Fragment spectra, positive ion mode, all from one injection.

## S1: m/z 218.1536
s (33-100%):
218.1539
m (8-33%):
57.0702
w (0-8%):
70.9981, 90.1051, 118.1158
Ion formula C14H20NO+; adduct and structure open. Elutes at 6.6 min.
Peak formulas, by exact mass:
  218.1539 = C14H20NO+ (precursor)
  57.0702 = C4H9+

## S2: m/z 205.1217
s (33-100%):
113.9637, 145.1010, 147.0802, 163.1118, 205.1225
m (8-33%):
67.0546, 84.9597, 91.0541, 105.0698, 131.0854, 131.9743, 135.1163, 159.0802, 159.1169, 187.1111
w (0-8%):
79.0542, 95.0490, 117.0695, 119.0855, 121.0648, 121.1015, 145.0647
Ion formula C13H17O2+; adduct and structure open. Elutes at 5.3 min.
Peak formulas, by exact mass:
  205.1225 = C13H17O2+ (precursor)
  187.1111 = C13H15O+
  163.1118 = C11H15O+
  159.1169 = C12H15+
  159.0802 = C11H11O+
  147.0802 = C10H11O+
  145.1010 = C11H13+
  145.0647 = C10H9O+
  135.1163 = C10H15+
  131.0854 = C10H11+
  121.1015 = C9H13+
  121.0648 = C8H9O+
  119.0855 = C9H11+
  117.0695 = C9H9+
  105.0698 = C8H9+
  95.0490 = C6H7O+
  91.0541 = C7H7+
  79.0542 = C6H7+
  67.0546 = C5H7+

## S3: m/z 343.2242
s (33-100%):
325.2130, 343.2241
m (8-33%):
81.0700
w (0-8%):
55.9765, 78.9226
Ion formula C20H32NaO3+; adduct and structure open. Elutes at 6.4 min.
Peak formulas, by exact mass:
  343.2241 = C20H32NaO3+ (precursor)
  325.2130 = C20H30NaO2+
  81.0700 = C6H9+
Chance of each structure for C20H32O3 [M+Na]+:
  C=CC(C)(O)CCC1(C)C(C)CCC2(C)C(C)=C(C(=O)O)CC21, p=12%
  C=CC(C)(O)CCC1=C(C)CCC2C(C)(C(=O)O)CCCC12C, p=3%
  none of these, p=85%

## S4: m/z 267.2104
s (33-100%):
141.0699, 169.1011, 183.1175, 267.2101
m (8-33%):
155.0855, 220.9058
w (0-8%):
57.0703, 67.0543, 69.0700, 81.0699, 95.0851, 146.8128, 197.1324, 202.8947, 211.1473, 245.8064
Ion formula C20H27+; adduct and structure open. Elutes at 6.4 min.
Peak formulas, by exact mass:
  267.2101 = C20H27+ (precursor)
  211.1473 = C16H19+
  197.1324 = C15H17+
  183.1175 = C14H15+
  169.1011 = C13H13+
  155.0855 = C12H11+
  141.0699 = C11H9+
  95.0851 = C7H11+
  81.0699 = C6H9+
  69.0700 = C5H9+
  67.0543 = C5H7+
  57.0703 = C4H9+

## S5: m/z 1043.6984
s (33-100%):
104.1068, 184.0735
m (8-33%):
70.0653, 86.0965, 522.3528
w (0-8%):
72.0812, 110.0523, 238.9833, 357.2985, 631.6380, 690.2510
Ion formula C52H105N2O14P2+; adduct and structure open. Likely class: Glycerophospholipids. Elutes at 6.4 min.
Peak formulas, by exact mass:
  631.6380 = C43H83O2+
  357.2985 = C21H41O4+
  184.0735 = C5H15NO4P+
  104.1068 = C5H14NO+
  86.0965 = C5H12N+
  72.0812 = C4H10N+
  70.0653 = C4H8N+

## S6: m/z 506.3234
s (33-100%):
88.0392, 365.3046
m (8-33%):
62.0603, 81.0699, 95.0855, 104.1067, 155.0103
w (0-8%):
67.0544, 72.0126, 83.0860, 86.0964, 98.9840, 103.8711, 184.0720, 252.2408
Ion formula C25H49NO7P+; adduct and structure open. Likely class: Glycerophospholipids. Elutes at 6.5 min.
Peak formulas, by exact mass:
  365.3046 = C23H41O3+
  155.0103 = C3H8O5P+
  104.1067 = C5H14NO+
  98.9840 = H4O4P+
  95.0855 = C7H11+
  88.0392 = C3H6NO2+
  86.0964 = C5H12N+
  83.0860 = C6H11+
  81.0699 = C6H9+
  67.0544 = C5H7+
  62.0603 = C2H8NO+

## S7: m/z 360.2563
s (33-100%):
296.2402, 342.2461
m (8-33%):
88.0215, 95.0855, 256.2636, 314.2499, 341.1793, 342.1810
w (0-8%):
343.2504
Likely formula C19H37NO3S ([M+H]+, ion C19H38NO3S+). Elutes at 6.6 min.
Peak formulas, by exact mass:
  342.2461 = C19H36NO2S+
  314.2499 = C18H36NOS+
  296.2402 = C18H34NS+
  256.2636 = C16H34NO+
  95.0855 = C7H11+
  88.0215 = C3H6NS+

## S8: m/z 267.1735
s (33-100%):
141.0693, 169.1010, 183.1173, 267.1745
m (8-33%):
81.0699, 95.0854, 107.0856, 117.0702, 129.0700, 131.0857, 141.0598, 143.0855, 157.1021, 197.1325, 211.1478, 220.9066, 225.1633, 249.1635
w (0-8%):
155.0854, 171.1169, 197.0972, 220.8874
Ion formula C19H23O+; adduct and structure open. Elutes at 6.0 min.
Peak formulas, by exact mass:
  267.1745 = C19H23O+ (precursor)
  249.1635 = C19H21+
  225.1633 = C17H21+
  211.1478 = C16H19+
  197.1325 = C15H17+
  183.1173 = C14H15+
  171.1169 = C13H15+
  169.1010 = C13H13+
  155.0854 = C12H11+
  143.0855 = C11H11+
  141.0693 = C11H9+
  131.0857 = C10H11+
  129.0700 = C10H9+
  117.0702 = C9H9+
  107.0856 = C8H11+
  95.0854 = C7H11+
  81.0699 = C6H9+

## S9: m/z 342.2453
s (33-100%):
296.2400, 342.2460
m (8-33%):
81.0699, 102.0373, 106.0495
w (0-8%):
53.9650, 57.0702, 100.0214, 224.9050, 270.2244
Tentative composition C19H36NO2S+. Elutes at 6.5 min.
Peak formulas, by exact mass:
  342.2460 = C19H36NO2S+ (precursor)
  296.2400 = C18H34NS+
  270.2244 = C16H32NS+
  102.0373 = C4H8NS+
  100.0214 = C4H6NS+
  81.0699 = C6H9+
  57.0702 = C4H9+
Chance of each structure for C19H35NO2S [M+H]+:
  2-(3-isothiocyanatopropyl)-5-methyltetradecanoic acid, CCCCCCCCCC(C)CCC(CCCN=C=S)C(=O)O, p=11%
  2-(3-isothiocyanatopropyl)pentadecanoic acid, CCCCCCCCCCCCCC(CCCN=C=S)C(=O)O, p=4%
  none of these, p=85%

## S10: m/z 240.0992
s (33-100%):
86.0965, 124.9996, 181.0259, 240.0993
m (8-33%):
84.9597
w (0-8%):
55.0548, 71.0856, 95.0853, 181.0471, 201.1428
Ion formula C8H19NO5P+; adduct and structure open. Likely class: Organic phosphoric acids and derivatives. May be an in-source fragment. Elutes at 6.3 min.
Peak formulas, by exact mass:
  240.0993 = C8H19NO5P+ (precursor)
  181.0259 = C5H10O5P+
  124.9996 = C2H6O4P+
  95.0853 = C7H11+
  86.0965 = C5H12N+
  71.0856 = C5H11+
  55.0548 = C4H7+

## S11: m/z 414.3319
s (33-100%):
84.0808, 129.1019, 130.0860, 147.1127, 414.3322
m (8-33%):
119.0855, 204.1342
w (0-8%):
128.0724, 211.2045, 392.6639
Likely formula C22H43N3O4 ([M+H]+, ion C22H44N3O4+). Likely class: Carboxylic acids and derivatives. Elutes at 5.3 min.
Peak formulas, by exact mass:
  414.3322 = C22H44N3O4+ (precursor)
  204.1342 = C8H18N3O3+
  147.1127 = C6H15N2O2+
  130.0860 = C6H12NO2+
  129.1019 = C6H13N2O+
  119.0855 = C9H11+
  84.0808 = C5H10N+
Chance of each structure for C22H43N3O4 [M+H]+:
  CCCCCCCCCCCCCC(=O)NCC(=O)NC(CCCCN)C(=O)O (in silico), p=22%
  none of these, p=78%

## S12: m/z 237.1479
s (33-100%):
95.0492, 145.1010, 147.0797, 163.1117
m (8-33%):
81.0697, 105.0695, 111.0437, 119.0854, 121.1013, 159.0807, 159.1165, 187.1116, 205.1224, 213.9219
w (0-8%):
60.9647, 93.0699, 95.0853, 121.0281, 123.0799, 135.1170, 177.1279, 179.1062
Ion formula C14H21O3+; adduct and structure open. Elutes at 5.3 min.
Peak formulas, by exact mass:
  205.1224 = C13H17O2+
  187.1116 = C13H15O+
  179.1062 = C11H15O2+
  177.1279 = C12H17O+
  163.1117 = C11H15O+
  159.1165 = C12H15+
  159.0807 = C11H11O+
  147.0797 = C10H11O+
  145.1010 = C11H13+
  135.1170 = C10H15+
  123.0799 = C8H11O+
  121.1013 = C9H13+
  121.0281 = C7H5O2+
  119.0854 = C9H11+
  111.0437 = C6H7O2+
  105.0695 = C8H9+
  95.0853 = C7H11+
  95.0492 = C6H7O+
  93.0699 = C7H9+
  81.0697 = C6H9+

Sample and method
Organism or sample type: Mus musculus
Mass spectrometer: Q Exactive
Preparation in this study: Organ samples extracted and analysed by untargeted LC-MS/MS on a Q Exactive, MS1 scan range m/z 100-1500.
Sex: female
Dataset: ABX 3D Mouse Plates 22-28
Accession: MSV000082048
